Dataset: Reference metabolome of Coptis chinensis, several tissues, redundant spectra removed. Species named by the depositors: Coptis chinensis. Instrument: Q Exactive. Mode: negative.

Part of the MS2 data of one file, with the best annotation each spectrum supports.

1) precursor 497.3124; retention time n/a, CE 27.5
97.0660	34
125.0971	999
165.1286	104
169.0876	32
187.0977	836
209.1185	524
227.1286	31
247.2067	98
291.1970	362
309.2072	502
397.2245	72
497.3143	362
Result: Tentative composition C27H45O8-. (p = 0.80).
Annotated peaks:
  125.0971: C8H13O-
  165.1286: C11H17O-
  187.0977: C9H15O4-
  209.1185: C12H17O3-
  247.2067: C17H27O-
  291.1970: C18H27O3-
  309.2072: C18H29O4-
  397.2245: C21H33O7-
  497.3143: C27H45O8- precursor

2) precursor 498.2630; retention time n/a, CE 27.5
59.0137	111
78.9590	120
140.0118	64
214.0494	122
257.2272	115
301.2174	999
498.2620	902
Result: Lipid: LPE 20:5 (C25H42NO7P, [M-H]-). Double-bond position and branching are not determined.
Annotated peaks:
  59.0137: C2H3O2-
  78.9590: O3P-
  140.0118: C2H7NO4P-
  214.0494: C5H13NO6P-
  257.2272: C19H29-
  301.2174: C20H29O2-
  498.2620: C25H41NO7P- precursor

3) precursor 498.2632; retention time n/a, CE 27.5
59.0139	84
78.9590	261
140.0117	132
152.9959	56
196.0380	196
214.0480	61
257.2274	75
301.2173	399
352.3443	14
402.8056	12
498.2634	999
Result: Lipid: LPE 20:5 (C25H42NO7P, [M-H]-). Double-bond position and branching are not determined.
Annotated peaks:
  59.0139: C2H3O2-
  78.9590: O3P-
  140.0117: C2H7NO4P-
  152.9959: C3H6O5P-
  196.0380: C5H11NO5P-
  214.0480: C5H13NO6P-
  257.2274: C19H29-
  301.2173: C20H29O2-
  498.2634: C25H41NO7P- precursor

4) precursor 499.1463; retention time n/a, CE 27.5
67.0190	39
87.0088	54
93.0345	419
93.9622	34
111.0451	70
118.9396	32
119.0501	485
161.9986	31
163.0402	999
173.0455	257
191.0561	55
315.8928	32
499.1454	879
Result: C22H27O13-; most likely C22H28O13 as [M-H]-. No structure assigned. (p = 0.96).
Annotated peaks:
  87.0088: C3H3O3-
  93.0345: C6H5O-
  111.0451: C6H7O2-
  119.0501: C8H7O-
  163.0402: C9H7O3-
  173.0455: C7H9O5-
  191.0561: C7H11O6-
  499.1454: C22H27O13- precursor

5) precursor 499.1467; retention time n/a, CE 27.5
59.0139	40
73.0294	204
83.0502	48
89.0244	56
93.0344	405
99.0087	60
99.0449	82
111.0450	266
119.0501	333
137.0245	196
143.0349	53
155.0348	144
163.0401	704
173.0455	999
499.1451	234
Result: C22H27O13-; most likely C22H28O13 as [M-H]-. No structure assigned. (p = 0.97).
Annotated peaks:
  59.0139: C2H3O2-
  73.0294: C3H5O2-
  83.0502: C5H7O-
  89.0244: C3H5O3-
  93.0344: C6H5O-
  99.0087: C4H3O3-
  99.0449: C5H7O2-
  111.0450: C6H7O2-
  119.0501: C8H7O-
  137.0245: C7H5O3-
  143.0349: C6H7O4-
  155.0348: C7H7O4-
  163.0401: C9H7O3-
  173.0455: C7H9O5-
  499.1451: C22H27O13- precursor

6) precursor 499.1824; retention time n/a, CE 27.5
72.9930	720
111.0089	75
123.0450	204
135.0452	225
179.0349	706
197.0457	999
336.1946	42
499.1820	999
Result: Tentative composition C23H31O12-. (p = 0.84).
Annotated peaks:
  72.9930: C2HO3-
  111.0089: C5H3O3-
  123.0450: C7H7O2-
  135.0452: C8H7O2-
  179.0349: C9H7O4-
  197.0457: C9H9O5-
  499.1820: C23H31O12- precursor

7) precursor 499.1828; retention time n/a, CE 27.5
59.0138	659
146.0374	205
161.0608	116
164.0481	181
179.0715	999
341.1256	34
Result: Tentative composition C23H31O12-. (p = 0.70).
Annotated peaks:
  59.0138: C2H3O2-
  146.0374: C9H6O2-•
  161.0608: C10H9O2-
  164.0481: C9H8O3-•
  179.0715: C10H11O3-

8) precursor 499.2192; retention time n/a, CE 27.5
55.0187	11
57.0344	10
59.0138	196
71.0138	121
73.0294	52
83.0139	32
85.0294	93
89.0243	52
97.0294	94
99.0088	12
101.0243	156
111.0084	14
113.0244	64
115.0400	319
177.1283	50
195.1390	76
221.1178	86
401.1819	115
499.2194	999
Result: C24H35O11-; most likely C24H36O11 as [M-H]-. No structure assigned. (p = 0.97).
Annotated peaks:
  59.0138: C2H3O2-
  71.0138: C3H3O2-
  73.0294: C3H5O2-
  83.0139: C4H3O2-
  85.0294: C4H5O2-
  89.0243: C3H5O3-
  97.0294: C5H5O2-
  101.0243: C4H5O3-
  111.0084: C5H3O3-
  113.0244: C5H5O3-
  115.0400: C5H7O3-
  177.1283: C12H17O-
  195.1390: C12H19O2-
  221.1178: C13H17O3-
  401.1819: C19H29O9- (loss of C5H6O2)
  499.2194: C24H35O11- precursor

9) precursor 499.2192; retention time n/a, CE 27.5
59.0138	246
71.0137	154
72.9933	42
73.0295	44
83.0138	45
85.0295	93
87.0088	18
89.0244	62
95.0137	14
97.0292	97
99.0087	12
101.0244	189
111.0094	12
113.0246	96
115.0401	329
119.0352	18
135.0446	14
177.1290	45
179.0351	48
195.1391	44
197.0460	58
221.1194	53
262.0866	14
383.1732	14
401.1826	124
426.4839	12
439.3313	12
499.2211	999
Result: C24H35O11-; most likely C24H36O11 as [M-H]-. No structure assigned. (p = 0.97).
Annotated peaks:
  59.0138: C2H3O2-
  71.0137: C3H3O2-
  72.9933: C2HO3-
  73.0295: C3H5O2-
  83.0138: C4H3O2-
  85.0295: C4H5O2-
  87.0088: C3H3O3-
  89.0244: C3H5O3-
  95.0137: C5H3O2-
  97.0292: C5H5O2-
  101.0244: C4H5O3-
  113.0246: C5H5O3-
  115.0401: C5H7O3-
  119.0352: C4H7O4-
  135.0446: C8H7O2-
  177.1290: C12H17O-
  179.0351: C9H7O4-
  195.1391: C12H19O2-
  197.0460: C9H9O5-
  221.1194: C13H17O3-
  401.1826: C19H29O9- (loss of C5H6O2)
  499.2211: C24H35O11- precursor

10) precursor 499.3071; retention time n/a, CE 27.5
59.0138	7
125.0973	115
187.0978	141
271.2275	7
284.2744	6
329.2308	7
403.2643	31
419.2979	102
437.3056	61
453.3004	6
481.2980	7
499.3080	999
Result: C30H43O6-; most likely C30H44O6 as [M-H]-. No structure assigned. (p = 0.91).
Annotated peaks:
  59.0138: C2H3O2-
  125.0973: C8H13O-
  187.0978: C9H15O4-
  271.2275: C16H31O3-
  403.2643: C28H35O2- (loss of C2H8O4)
  437.3056: C29H41O3- (loss of CH2O3)
  453.3004: C29H41O4- (loss of CH2O2)
  481.2980: C30H41O5- (loss of H2O)
  499.3080: C30H43O6- precursor

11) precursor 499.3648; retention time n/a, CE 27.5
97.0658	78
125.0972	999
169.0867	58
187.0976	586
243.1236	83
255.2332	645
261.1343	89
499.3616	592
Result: Ion formula C28H51O7-; adduct and structure open. Likely class: Glycerolipids. (p = 1.00).
Annotated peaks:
  97.0658: C6H9O-
  125.0972: C8H13O-
  169.0867: C9H13O3-
  187.0976: C9H15O4-
  243.1236: C12H19O5-
  255.2332: C16H31O2-
  261.1343: C12H21O6-
  499.3616: C28H51O7- precursor

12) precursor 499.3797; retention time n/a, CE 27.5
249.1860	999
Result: Ion formula C32H51O4-; adduct and structure open. (p = 0.96).
Annotated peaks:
  249.1860: C16H25O2-

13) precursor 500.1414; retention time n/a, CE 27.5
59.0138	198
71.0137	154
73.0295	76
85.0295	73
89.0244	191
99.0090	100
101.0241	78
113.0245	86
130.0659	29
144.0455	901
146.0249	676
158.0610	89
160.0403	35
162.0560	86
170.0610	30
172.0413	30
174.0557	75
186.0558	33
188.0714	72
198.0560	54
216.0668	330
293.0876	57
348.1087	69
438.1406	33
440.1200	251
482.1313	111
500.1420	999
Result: Ion formula C21H26NO13-; adduct and structure open. (p = 0.98).
Annotated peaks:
  59.0138: C2H3O2-
  71.0137: C3H3O2-
  73.0295: C3H5O2-
  85.0295: C4H5O2-
  89.0244: C3H5O3-
  99.0090: C4H3O3-
  101.0241: C4H5O3-
  113.0245: C5H5O3-
  144.0455: C9H6NO-
  158.0610: C10H8NO-
  162.0560: C9H8NO2-
  174.0557: C10H8NO2-
  188.0714: C11H10NO2-
  198.0560: C12H8NO2-
  216.0668: C12H10NO3-
  293.0876: C11H17O9-
  348.1087: C17H18NO7-
  440.1200: C19H22NO11- (loss of C2H4O2)
  482.1313: C21H24NO12- (loss of H2O)
  500.1420: C21H26NO13- precursor

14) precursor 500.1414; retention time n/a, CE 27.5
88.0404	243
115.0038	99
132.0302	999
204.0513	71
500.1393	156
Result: Ion formula C21H26NO13-; adduct and structure open. Likely class: Carboxylic acids and derivatives. (p = 0.97).
Annotated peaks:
  88.0404: C3H6NO2-
  115.0038: C4H3O4-
  132.0302: C4H6NO4-
  204.0513: C7H10NO6-
  500.1393: C21H26NO13- precursor

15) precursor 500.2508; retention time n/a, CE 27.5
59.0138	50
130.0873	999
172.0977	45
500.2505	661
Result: C24H38NO10-; most likely C24H39NO10 as [M-H]-. No structure assigned. (p = 0.99).
Annotated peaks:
  59.0138: C2H3O2-
  130.0873: C6H12NO2-
  172.0977: C8H14NO3-
  500.2505: C24H38NO10- precursor

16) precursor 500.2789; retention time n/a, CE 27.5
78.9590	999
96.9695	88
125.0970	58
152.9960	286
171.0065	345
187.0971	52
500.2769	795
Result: C25H43NO7P-; most likely C25H44NO7P as [M-H]-. No structure assigned. Likely class: Glycerophospholipids. (p = 0.98).
Annotated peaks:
  78.9590: O3P-
  96.9695: H2O4P-
  125.0970: C8H13O-
  152.9960: C3H6O5P-
  171.0065: C3H8O6P-
  187.0971: C9H15O4-
  500.2769: C25H43NO7P- precursor
Structure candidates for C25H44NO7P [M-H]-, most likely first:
  0.46 GP-NAE 20:4, CCCCCC=CCC=CCC=CCC=CCCCC(=O)NCCOP(=O)(O)OCC(O)CO
  0.10 CCCCCC=CCC=CCC=CCC=CCCCC(=O)C(CN)OP(=O)(O)OCC(O)CO
  0.44 other

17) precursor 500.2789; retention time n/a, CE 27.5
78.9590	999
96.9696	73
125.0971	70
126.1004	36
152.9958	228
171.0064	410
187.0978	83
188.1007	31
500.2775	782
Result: C25H43NO7P-; most likely C25H44NO7P as [M-H]-. No structure assigned. Likely class: Glycerophospholipids. (p = 0.98).
Annotated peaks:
  78.9590: O3P-
  96.9696: H2O4P-
  125.0971: C8H13O-
  152.9958: C3H6O5P-
  171.0064: C3H8O6P-
  187.0978: C9H15O4-
  500.2775: C25H43NO7P- precursor
Structure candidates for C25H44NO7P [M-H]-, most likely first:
  0.46 GP-NAE 20:4, CCCCCC=CCC=CCC=CCC=CCCCC(=O)NCCOP(=O)(O)OCC(O)CO
  0.10 CCCCCC=CCC=CCC=CCC=CCCCC(=O)C(CN)OP(=O)(O)OCC(O)CO
  0.44 other

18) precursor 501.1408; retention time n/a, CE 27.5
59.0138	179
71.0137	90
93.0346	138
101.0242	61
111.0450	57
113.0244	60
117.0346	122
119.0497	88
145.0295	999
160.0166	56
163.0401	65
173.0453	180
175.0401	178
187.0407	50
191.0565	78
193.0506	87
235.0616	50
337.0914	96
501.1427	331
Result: C25H25O11-; most likely C25H26O11 as [M-H]-. No structure assigned. (p = 0.96).
Annotated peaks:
  59.0138: C2H3O2-
  71.0137: C3H3O2-
  93.0346: C6H5O-
  101.0242: C4H5O3-
  111.0450: C6H7O2-
  113.0244: C5H5O3-
  117.0346: C8H5O-
  119.0497: C8H7O-
  145.0295: C9H5O2-
  163.0401: C9H7O3-
  173.0453: C7H9O5-
  175.0401: C10H7O3-
  187.0407: C11H7O3-
  191.0565: C7H11O6-
  193.0506: C10H9O4-
  235.0616: C12H11O5-
  501.1427: C25H25O11- precursor

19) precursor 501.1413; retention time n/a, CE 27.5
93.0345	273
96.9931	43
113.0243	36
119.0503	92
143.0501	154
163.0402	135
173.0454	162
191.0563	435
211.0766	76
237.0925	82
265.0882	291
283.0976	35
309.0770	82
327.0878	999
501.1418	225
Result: C25H25O11-; most likely C25H26O11 as [M-H]-. No structure assigned. Likely class: Organooxygen compounds. (p = 0.99).
Annotated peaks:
  93.0345: C6H5O-
  96.9931: C4HO3-
  119.0503: C8H7O-
  143.0501: C10H7O-
  163.0402: C9H7O3-
  173.0454: C7H9O5-
  191.0563: C7H11O6-
  211.0766: C14H11O2-
  237.0925: C16H13O2-
  265.0882: C17H13O3-
  309.0770: C18H13O5-
  327.0878: C18H15O6-
  501.1418: C25H25O11- precursor
Structure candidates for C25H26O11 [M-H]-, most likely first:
  0.15 O=C(O)C1C(c2ccc(O)cc2)C(C(=O)OC2CC(O)(C(=O)O)CC(O)C2O)C1c1ccc(O)cc1 (in silico)
  0.85 other

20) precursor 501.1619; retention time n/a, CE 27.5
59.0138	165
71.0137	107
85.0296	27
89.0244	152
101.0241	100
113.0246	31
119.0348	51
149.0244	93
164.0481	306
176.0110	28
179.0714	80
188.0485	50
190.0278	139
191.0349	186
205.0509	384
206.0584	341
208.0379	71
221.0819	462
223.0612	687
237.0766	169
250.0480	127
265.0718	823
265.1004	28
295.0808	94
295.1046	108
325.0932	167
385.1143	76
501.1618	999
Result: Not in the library, but it fragments like Sibiricose A1 (COc1cc(C=CC(=O)OCC2OC(OC3(CO)OC(CO)C(O)C3O)C(O)C(O)C2O)cc(OC)c1O) offset by -46.0055 = -CH2O2. 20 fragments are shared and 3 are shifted. Formula C22H30O13, [M-H]-. The scaffold is a hypothesis.
Annotated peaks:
  59.0138: C2H3O2-
  71.0137: C3H3O2-
  89.0244: C3H5O3-
  101.0241: C4H5O3-
  113.0246: C5H5O3-
  119.0348: C4H7O4-
  149.0244: C8H5O3-
  164.0481: C9H8O3-•
  179.0714: C10H11O3-
  190.0278: C10H6O4-•
  205.0509: C11H9O4-
  206.0584: C11H10O4-•
  221.0819: C12H13O4-
  223.0612: C11H11O5-
  237.0766: C12H13O5-
  265.0718: C13H13O6-
  295.1046: C11H19O9-
  325.0932: C15H17O8-
  385.1143: C17H21O10-
  501.1618: C22H29O13- precursor

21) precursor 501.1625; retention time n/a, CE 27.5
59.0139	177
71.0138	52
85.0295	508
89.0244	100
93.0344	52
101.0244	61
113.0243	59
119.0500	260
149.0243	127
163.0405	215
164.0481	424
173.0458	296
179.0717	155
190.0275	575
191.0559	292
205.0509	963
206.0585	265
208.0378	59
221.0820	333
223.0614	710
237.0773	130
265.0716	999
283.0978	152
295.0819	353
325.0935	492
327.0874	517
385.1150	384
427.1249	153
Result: Ion formula C22H29O13-; adduct and structure open. (p = 0.99).
Annotated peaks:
  59.0139: C2H3O2-
  71.0138: C3H3O2-
  85.0295: C4H5O2-
  89.0244: C3H5O3-
  93.0344: C6H5O-
  101.0244: C4H5O3-
  113.0243: C5H5O3-
  119.0500: C8H7O-
  149.0243: C8H5O3-
  163.0405: C9H7O3-
  164.0481: C9H8O3-•
  173.0458: C7H9O5-
  179.0717: C10H11O3-
  190.0275: C10H6O4-•
  191.0559: C7H11O6-
  205.0509: C11H9O4-
  206.0585: C11H10O4-•
  221.0820: C12H13O4-
  223.0614: C11H11O5-
  237.0773: C12H13O5-
  265.0716: C13H13O6-
  295.0819: C14H15O7-
  325.0935: C15H17O8-
  385.1150: C17H21O10-
  427.1249: C19H23O11- (loss of C3H6O2)

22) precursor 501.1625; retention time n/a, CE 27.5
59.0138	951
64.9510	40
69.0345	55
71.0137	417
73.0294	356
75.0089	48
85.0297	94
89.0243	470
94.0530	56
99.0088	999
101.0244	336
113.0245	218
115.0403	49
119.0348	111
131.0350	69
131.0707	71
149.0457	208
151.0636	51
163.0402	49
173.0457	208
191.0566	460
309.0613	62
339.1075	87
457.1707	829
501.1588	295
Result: C22H29O13-; most likely C22H30O13 as [M-H]-. No structure assigned. (p = 0.93).
Annotated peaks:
  59.0138: C2H3O2-
  69.0345: C4H5O-
  71.0137: C3H3O2-
  73.0294: C3H5O2-
  75.0089: C2H3O3-
  85.0297: C4H5O2-
  89.0243: C3H5O3-
  99.0088: C4H3O3-
  101.0244: C4H5O3-
  113.0245: C5H5O3-
  115.0403: C5H7O3-
  119.0348: C4H7O4-
  131.0350: C5H7O4-
  131.0707: C6H11O3-
  149.0457: C5H9O5-
  163.0402: C9H7O3-
  173.0457: C7H9O5-
  191.0566: C7H11O6-
  309.0613: C14H13O8-
  339.1075: C16H19O8-
  457.1707: C21H29O11- (loss of CO2)
  501.1588: C22H29O13- precursor
